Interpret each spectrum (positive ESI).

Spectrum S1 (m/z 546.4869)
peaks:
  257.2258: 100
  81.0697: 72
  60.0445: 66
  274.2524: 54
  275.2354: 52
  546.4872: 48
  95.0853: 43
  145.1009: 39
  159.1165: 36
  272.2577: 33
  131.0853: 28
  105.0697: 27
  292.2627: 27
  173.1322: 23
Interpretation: The ion is C35H64NO3+. tR 9.4 min.

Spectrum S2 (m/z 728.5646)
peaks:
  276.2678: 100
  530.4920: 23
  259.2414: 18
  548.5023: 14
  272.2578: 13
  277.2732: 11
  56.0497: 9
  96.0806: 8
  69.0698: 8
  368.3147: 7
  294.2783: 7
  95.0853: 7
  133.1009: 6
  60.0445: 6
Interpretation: Main product ions: 548.5023 C35H66NO3+, 530.4920 C35H64NO2+, 276.2678 C19H34N+, 272.2578 C16H34NO2+, 259.2414 C19H31+, 56.0497 C3H6N+. Ion C41H78NO9+, likely [M+H]+ of C41H77NO9; structure open. Likely class: Sphingolipids. tR 9.7 min.

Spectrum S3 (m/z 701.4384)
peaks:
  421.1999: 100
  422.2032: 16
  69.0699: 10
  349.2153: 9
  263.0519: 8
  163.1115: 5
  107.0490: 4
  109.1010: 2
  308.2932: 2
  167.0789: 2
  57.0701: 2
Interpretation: No annotation. tR 9.8 min.

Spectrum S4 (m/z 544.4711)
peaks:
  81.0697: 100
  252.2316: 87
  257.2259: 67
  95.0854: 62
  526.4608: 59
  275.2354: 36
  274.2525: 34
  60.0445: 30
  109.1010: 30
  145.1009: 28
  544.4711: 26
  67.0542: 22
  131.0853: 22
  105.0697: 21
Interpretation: The ion is C35H62NO3+. tR 9.8 min.

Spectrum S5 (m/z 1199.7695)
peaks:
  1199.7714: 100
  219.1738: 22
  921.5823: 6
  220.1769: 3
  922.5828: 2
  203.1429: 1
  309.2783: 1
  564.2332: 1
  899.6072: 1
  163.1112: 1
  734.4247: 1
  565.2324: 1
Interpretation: Fragment formulas: 309.2783 C20H37O2+, 219.1738 C15H23O+, 203.1429 C14H19O+. Best structure, with high confidence: Antioxidant 1010, CC(C)(C)c1cc(CCC(=O)OCC(COC(=O)CCc2cc(C(C)(C)C)c(O)c(C(C)(C)C)c2)(COC(=O)CCc2cc(C(C)(C)C)c(O)c(C(C)(C)C)c2)COC(=O)CCc2cc(C(C)(C)C)c(O)c(C(C)(C)C)c2)cc(C(C)(C)C)c1O (C73H108O12, [M+Na]+). tR 10.6 min.
Ranked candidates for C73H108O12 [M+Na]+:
- Antioxidant 1010, CC(C)(C)c1cc(CCC(=O)OCC(COC(=O)CCc2cc(C(C)(C)C)c(O)c(C(C)(C)C)c2)(COC(=O)CCc2cc(C(C)(C)C)c(O)c(C(C)(C)C)c2)COC(=O)CCc2cc(C(C)(C)C)c(O)c(C(C)(C)C)c2)cc(C(C)(C)C)c1O (94%)
- none of these (6%)

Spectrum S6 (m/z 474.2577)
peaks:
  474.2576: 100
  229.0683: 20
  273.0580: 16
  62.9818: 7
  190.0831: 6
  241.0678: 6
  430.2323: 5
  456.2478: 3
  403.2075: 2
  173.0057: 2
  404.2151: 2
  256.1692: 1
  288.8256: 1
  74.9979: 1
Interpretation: No confident match or formula. tR 10.8 min.

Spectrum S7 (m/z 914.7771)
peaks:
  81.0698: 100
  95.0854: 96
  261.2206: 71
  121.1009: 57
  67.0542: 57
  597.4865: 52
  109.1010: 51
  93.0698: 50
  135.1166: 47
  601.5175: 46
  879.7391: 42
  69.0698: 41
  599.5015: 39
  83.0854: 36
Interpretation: Peaks explained: 95.0854 C7H11+, 81.0698 C6H9+. The ion is C57H104NO7+. Likely class: Glycerolipids. tR 11.5 min.

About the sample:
Source given for the study: Alternaria
Mass spectrometer: Q Exactive
Extract: ethyl acetate
Method: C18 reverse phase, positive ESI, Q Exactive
Dataset: Chemical and Genetic Fungal Diversity
Keywords: LCMS, ALTERNARIA
